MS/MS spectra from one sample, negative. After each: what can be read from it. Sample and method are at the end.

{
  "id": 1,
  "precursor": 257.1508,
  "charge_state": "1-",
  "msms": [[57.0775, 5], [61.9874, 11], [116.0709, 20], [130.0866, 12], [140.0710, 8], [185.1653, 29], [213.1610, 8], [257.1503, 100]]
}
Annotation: Fragment formulas: 213.1610 C11H21N2O2-, 185.1653 C10H21N2O-, 140.0710 C7H10NO2-, 130.0866 C6H12NO2-, 116.0709 C5H10NO2-. The ion is C12H21N2O4-. Class: Carboxylic acids and derivatives. Confidence 1.00. Retention time: 38 s. Collision energy 57.

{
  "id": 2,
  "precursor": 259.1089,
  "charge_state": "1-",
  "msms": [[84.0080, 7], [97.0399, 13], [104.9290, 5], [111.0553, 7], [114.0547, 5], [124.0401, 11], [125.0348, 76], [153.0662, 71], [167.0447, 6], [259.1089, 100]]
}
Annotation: Peaks explained: 153.0662 C7H9N2O2-, 125.0348 C5H5N2O2-, 124.0401 C6H6NO2-, 97.0399 C4H5N2O-. [M-H]- of C14H16N2O3. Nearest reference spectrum cyclo(tyrosyl-prolyl), O=C1C(Cc2ccc(O)cc2)N=C(O)C2CCCN12; the fit is partial, so an isomer is as likely. Retention time: 40 s. Collision energy 57.

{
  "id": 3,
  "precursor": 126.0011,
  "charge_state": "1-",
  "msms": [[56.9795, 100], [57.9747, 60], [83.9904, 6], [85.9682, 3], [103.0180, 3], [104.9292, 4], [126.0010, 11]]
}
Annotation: Fragment formulas: 57.9747 CNS-, 56.9795 C2HS-. Best ion formula, uncertain: C5H4NOS-. Confidence 0.81. Retention time: 49 s. Collision energy 57.

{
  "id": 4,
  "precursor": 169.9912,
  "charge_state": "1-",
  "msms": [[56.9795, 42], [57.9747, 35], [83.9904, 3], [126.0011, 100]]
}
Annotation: Fragment formulas: 126.0011 C5H4NOS-, 57.9747 CNS-, 56.9795 C2HS-. Likely formula C6H5NO3S ([M-H]-, ion C6H4NO3S-). Confidence 0.99. Retention time: 49 s. Collision energy 57.
Ranked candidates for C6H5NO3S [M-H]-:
  2-acetyl-1,3-thiazole-4-carboxylic acid, CC(=O)c1nc(C(=O)O)cs1 (23%)
  5-acetyl-1,3-thiazole-2-carboxylic acid, CC(=O)c1cnc(C(=O)O)s1 (4%)
  2-acetyl-1,3-thiazole-5-carboxylic acid, CC(=O)c1ncc(C(=O)O)s1 (3%)
  other (70%)

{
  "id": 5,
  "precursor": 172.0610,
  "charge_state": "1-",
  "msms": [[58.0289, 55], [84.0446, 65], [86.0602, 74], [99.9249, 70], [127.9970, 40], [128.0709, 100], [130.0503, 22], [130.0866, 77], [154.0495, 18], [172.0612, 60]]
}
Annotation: Main product ions: 128.0709 C6H10NO2-, 86.0602 C4H8NO-, 84.0446 C4H6NO-, 58.0289 C2H4NO-. Likely formula C7H11NO4 ([M-H]-, ion C7H10NO4-). Confidence 0.97. Retention time: 45 s. Collision energy 57.
Ranked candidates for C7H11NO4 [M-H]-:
  2-acetamido-5-oxopentanoic acid, CC(=O)NC(CCC=O)C(=O)O (19%)
  CC(=O)C(=O)NCCCC(=O)O (in silico) (5%)
  other (76%)

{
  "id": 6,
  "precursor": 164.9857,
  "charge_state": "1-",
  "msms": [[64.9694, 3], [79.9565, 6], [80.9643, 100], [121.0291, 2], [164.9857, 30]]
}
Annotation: Likely formula C4H6O5S ([M-H]-, ion C4H5O5S-). Confidence 0.99. Retention time: 50 s. Collision energy 57.
Ranked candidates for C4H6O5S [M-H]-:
  5-oxooxolane-3-sulfonic acid, O=C1CC(S(=O)(=O)O)CO1 (20%)
  5-oxooxolane-2-sulfonic acid, O=C1CCC(S(=O)(=O)O)O1 (10%)
  2-oxooxolane-3-sulfonic acid, O=C1OCCC1S(=O)(=O)O (4%)
  other (66%)

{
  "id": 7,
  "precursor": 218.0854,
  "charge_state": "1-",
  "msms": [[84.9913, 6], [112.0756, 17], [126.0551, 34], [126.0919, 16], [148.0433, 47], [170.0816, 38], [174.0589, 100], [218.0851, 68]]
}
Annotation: Likely formula C9H17NO3S ([M-H]-, ion C9H16NO3S-). Class: Carboxylic acids and derivatives. Confidence 0.98. Retention time: 35 s. Collision energy 57.
Ranked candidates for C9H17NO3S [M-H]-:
  Met-C4:0, CCCC(=O)NC(CCSC)C(=O)O (44%)
  2-(2-methylpropanoylamino)-4-methylsulfanylbutanoic acid, CSCCC(NC(=O)C(C)C)C(=O)O (in silico) (5%)
  CSCCC(NC(C)CC=O)C(=O)O (in silico) (4%)
  other (47%)

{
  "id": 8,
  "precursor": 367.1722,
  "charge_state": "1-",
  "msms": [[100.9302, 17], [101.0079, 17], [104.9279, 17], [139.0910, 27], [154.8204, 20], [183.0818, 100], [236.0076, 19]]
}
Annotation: Unknown. Retention time: 47 s. Collision energy 57.

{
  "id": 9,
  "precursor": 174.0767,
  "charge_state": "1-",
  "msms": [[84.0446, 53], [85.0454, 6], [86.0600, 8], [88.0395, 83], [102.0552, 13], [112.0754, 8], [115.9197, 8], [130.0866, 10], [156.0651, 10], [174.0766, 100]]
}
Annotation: The ion is C7H12NO4-. Class: Carboxylic acids and derivatives. Confidence 1.00. Retention time: 48 s. Collision energy 57.

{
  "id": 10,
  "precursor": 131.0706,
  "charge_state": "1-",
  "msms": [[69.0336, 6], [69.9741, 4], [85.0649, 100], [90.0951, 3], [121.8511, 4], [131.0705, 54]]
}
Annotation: Peaks explained: 85.0649 C5H9O-, 69.0336 C4H5O-. The ion is C6H11O3-. Confidence 1.00. Retention time: 35 s. Collision energy 57.

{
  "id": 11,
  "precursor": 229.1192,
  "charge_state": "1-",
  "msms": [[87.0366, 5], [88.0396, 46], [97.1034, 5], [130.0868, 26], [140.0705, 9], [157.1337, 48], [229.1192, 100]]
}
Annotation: Peaks explained: 157.1337 C8H17N2O-, 140.0705 C7H10NO2-, 130.0868 C6H12NO2-, 88.0396 C3H6NO2-. Likely formula C10H18N2O4 ([M-H]-, ion C10H17N2O4-). Class: Carboxylic acids and derivatives. Confidence 1.00. Retention time: 50 s. Collision energy 57.
Ranked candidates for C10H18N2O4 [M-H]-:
  2-[(2-formamido-4-methylpentanoyl)amino]propanoic acid, CC(C)CC(NC=O)C(=O)NC(C)C(=O)O (30%)
  CCC(C)C(NC=O)C(=O)NC(C)C(=O)O (in silico) (8%)
  other (62%)

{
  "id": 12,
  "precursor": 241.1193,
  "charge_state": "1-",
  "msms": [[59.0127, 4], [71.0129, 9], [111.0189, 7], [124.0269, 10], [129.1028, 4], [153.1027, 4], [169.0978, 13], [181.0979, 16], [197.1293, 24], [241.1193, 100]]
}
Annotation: Fragment formulas: 197.1293 C10H17N2O2-, 181.0979 C9H13N2O2-, 169.0978 C8H13N2O2-. The ion is C11H17N2O4-. Confidence 1.00. Retention time: 54 s. Collision energy 57.

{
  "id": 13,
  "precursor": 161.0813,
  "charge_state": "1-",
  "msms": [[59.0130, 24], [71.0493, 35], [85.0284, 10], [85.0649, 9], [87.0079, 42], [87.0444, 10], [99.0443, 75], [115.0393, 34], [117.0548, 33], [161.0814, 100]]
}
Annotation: Peaks explained: 99.0443 C5H7O2-, 87.0079 C3H3O3-. The ion is C7H13O4-. Confidence 1.00. Retention time: 47 s. Collision energy 57.

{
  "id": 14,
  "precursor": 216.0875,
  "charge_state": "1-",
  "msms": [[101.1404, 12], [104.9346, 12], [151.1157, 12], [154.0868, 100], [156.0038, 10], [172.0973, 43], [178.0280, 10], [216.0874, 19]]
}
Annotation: Fragment formulas: 172.0973 C8H14NO3-, 154.0868 C8H12NO2-. The ion is C9H14NO5-. Confidence 0.97. Retention time: 50 s. Collision energy 57.

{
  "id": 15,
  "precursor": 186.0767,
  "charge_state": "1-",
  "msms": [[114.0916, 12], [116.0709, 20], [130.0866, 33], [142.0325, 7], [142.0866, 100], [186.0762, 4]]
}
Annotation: Peaks explained: 142.0866 C7H12NO2-, 130.0866 C6H12NO2-, 116.0709 C5H10NO2-. Likely formula C8H13NO4 ([M-H]-, ion C8H12NO4-). Class: Carboxylic acids and derivatives. Confidence 0.99. Retention time: 34 s. Collision energy 57.
Ranked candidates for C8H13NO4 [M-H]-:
  3-methyl-2-(2-oxopropanoylamino)butanoic acid, CC(=O)C(=O)NC(C(=O)O)C(C)C (13%)
  CCC(C)C(NC(=O)C=O)C(=O)O (in silico) (6%)
  CC(C)CC(NC(=O)C=O)C(=O)O (in silico) (4%)
  CC(C)C(=O)C(=O)NC(C)C(=O)O (in silico) (3%)
  other (74%)

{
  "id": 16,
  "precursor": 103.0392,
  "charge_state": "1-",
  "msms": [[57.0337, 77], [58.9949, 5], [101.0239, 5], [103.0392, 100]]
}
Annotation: The ion is C4H7O3-. Confidence 0.98. Retention time: 45 s. Collision energy 57.

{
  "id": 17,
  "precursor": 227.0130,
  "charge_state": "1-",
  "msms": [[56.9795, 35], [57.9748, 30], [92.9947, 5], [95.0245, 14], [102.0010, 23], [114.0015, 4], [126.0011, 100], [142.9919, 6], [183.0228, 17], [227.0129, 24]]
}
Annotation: Fragment formulas: 126.0011 C5H4NOS-, 56.9795 C2HS-. Likely formula C8H8N2O4S ([M-H]-, ion C8H7N2O4S-). Confidence 0.96. Retention time: 48 s. Collision energy 57.

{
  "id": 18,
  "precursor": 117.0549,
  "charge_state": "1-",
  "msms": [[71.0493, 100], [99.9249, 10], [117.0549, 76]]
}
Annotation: The ion is C5H9O3-. Class: Fatty Acyls. Confidence 1.00. Retention time: 37 s. Collision energy 57.

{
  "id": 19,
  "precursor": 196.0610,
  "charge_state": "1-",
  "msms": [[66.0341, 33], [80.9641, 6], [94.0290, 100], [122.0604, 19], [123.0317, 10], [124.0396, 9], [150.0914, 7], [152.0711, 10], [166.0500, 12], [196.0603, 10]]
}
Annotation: Fragments: 166.0500 C8H8NO3-, 152.0711 C8H10NO2-, 124.0396 C6H6NO2-, 122.0604 C7H8NO-, 94.0290 C5H4NO-, 66.0341 C4H4N-. The ion is C9H10NO4-. Confidence 0.99. Retention time: 50 s. Collision energy 57.

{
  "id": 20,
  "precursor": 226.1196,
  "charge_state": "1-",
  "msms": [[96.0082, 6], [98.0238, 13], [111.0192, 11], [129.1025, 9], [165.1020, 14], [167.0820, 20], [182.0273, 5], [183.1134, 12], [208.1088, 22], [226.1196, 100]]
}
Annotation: Assigned ions: 208.1088 C10H14N3O2-, 167.0820 C8H11N2O2-, 165.1020 C9H13N2O-. Likely formula C10H17N3O3 ([M-H]-, ion C10H16N3O3-). Class: Carboxylic acids and derivatives. Confidence 0.98. Retention time: 54 s. Collision energy 57.
Ranked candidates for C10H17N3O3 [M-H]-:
  CC(C)CC1NC(=O)C(CC(N)=O)NC1=O (44%)
  Cordycedipeptide A, CCC(C)C1NC(=O)C(CC(N)=O)NC1=O (21%)
  other (35%)

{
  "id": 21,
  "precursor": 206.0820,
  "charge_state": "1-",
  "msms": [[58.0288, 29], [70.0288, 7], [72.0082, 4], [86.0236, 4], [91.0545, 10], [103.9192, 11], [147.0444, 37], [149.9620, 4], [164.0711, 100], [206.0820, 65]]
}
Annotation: N-acetylphenylalanine, C11H13NO3, [M-H]-, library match (level 2). SMILES CC(=O)NC(Cc1ccccc1)C(=O)O Isomers are not excluded. Class: Organic acids and derivatives > Carboxylic acids and derivatives. Retention time: 44 s. Collision energy 57.

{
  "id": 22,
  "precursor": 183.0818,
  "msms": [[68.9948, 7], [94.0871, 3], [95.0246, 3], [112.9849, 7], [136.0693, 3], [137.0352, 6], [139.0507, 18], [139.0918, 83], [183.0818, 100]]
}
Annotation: No annotation. Retention time: 44 s. Collision energy 57.

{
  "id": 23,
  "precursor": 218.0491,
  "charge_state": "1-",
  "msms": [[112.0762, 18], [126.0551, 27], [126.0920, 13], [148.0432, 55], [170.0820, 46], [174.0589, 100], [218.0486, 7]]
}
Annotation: Fragments: 174.0589 C7H12NO2S-, 170.0820 C8H12NO3-, 148.0432 C5H10NO2S-, 126.0920 C7H12NO-, 126.0551 C6H8NO2-, 112.0762 C6H10NO-. Likely formula C8H13NO4S ([M-H]-, ion C8H12NO4S-). Class: Carboxylic acids and derivatives. Confidence 0.98. Retention time: 37 s. Collision energy 57.
Ranked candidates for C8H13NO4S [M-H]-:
  CSCCC(NC(=O)C(C)=O)C(=O)O (in silico) (21%)
  other (79%)

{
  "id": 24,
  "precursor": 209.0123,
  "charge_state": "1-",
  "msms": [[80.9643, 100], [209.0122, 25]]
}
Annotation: Likely formula C6H10O6S ([M-H]-, ion C6H9O6S-). Confidence 1.00. Retention time: 51 s. Collision energy 57.

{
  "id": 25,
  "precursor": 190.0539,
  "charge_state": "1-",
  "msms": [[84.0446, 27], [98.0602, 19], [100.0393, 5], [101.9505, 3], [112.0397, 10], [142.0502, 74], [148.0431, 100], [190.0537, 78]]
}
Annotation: The precursor loses CH4S (methanethiol) to 142.0502. N-acetyl-dl-methionine, C7H13NO3S, [M-H]-, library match (level 2). SMILES CSCCC(N=C(C)O)C(=O)O A positional isomer or stereoisomer could give the same spectrum. Retention time: 51 s. Collision energy 57.

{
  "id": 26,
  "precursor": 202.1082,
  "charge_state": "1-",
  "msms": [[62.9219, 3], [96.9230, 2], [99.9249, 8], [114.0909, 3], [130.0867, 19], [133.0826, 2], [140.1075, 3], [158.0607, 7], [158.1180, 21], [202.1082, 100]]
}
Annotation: Peaks explained: 158.1180 C8H16NO2-, 140.1075 C8H14NO-, 130.0867 C6H12NO2-, 114.0909 C6H12NO-. Likely formula C9H17NO4 ([M-H]-, ion C9H16NO4-). Class: Carboxylic acids and derivatives. Confidence 0.98. Retention time: 45 s. Collision energy 57.

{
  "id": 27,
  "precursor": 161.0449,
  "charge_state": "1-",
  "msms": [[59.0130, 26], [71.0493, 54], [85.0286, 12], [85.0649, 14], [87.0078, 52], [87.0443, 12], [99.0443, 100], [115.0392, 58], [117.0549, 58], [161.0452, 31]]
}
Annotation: Main product ions: 117.0549 C5H9O3-, 115.0392 C5H7O3-, 99.0443 C5H7O2-. The ion is C6H9O5-. Confidence 1.00. Retention time: 46 s. Collision energy 57.

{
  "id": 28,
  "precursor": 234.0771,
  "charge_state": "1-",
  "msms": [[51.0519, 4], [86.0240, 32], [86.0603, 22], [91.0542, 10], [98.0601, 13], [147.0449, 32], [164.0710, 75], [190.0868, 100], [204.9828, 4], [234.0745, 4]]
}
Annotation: Assigned ions: 190.0868 C11H12NO2-, 164.0710 C9H10NO2-. Likely formula C12H13NO4 ([M-H]-, ion C12H12NO4-). Confidence 0.96. Retention time: 34 s. Collision energy 57.
Ranked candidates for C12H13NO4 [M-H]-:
  2-(2-oxopropanoylamino)-3-phenylpropanoic acid, CC(=O)C(=O)NC(Cc1ccccc1)C(=O)O (29%)
  2-[[(2S)-oxirane-2-carbonyl]amino]-3-phenylpropanoic acid, O=C(O)C(Cc1ccccc1)NC(=O)C1CO1 (5%)
  2-(2-carboxyethylideneamino)-3-phenylpropanoic acid, O=C(O)CC=NC(Cc1ccccc1)C(=O)O (4%)
  other (62%)

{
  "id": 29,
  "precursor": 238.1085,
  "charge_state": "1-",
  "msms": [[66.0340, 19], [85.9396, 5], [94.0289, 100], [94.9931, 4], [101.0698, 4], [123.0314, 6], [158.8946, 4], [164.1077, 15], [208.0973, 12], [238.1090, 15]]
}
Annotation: Assigned ions: 208.0973 C11H14NO3-, 164.1077 C10H14NO-, 94.0289 C5H4NO-, 66.0340 C4H4N-. Likely formula C12H17NO4 ([M-H]-, ion C12H16NO4-). Confidence 0.97. Retention time: 36 s. Collision energy 57.
Ranked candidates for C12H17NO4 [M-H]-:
  1-(5-carboxypentyl)pyrraline, O=Cc1ccc(CO)n1CCCCCC(=O)O (17%)
  2-[2-formyl-5-(hydroxymethyl)pyrrol-1-yl]hexanoic acid, CCCCC(C(=O)O)n1c(C=O)ccc1CO (7%)
  CC(C)CC(C(=O)O)n1c(C=O)ccc1CO (in silico) (5%)
  CCC(C)C(C(=O)O)n1c(C=O)ccc1CO (in silico) (3%)
  other (68%)

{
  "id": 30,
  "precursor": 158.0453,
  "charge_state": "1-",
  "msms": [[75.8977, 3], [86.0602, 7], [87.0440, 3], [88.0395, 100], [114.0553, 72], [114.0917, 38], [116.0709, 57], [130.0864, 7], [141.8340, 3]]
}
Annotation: Fragment formulas: 114.0553 C5H8NO2-, 88.0395 C3H6NO2-. Likely formula C6H9NO4 ([M-H]-, ion C6H8NO4-). Confidence 0.91. Retention time: 42 s. Collision energy 57.
Ranked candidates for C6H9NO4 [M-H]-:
  2-(2-oxopropanoylamino)propanoic acid, CC(=O)C(=O)NC(C)C(=O)O (33%)
  other (67%)

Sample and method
Instrument: Thermo Q Exactive HF hybrid Orbitrap
Material: bacterial growth medium
Run type: medium control
Dose: 20 µM
Medium: Brain Heart Infusion
This injection: chromatography: HILIC; ACQUITY UPLC BEH Amide (150 x 2.1mm,1.7um); factor: Homoharringtonine
Project: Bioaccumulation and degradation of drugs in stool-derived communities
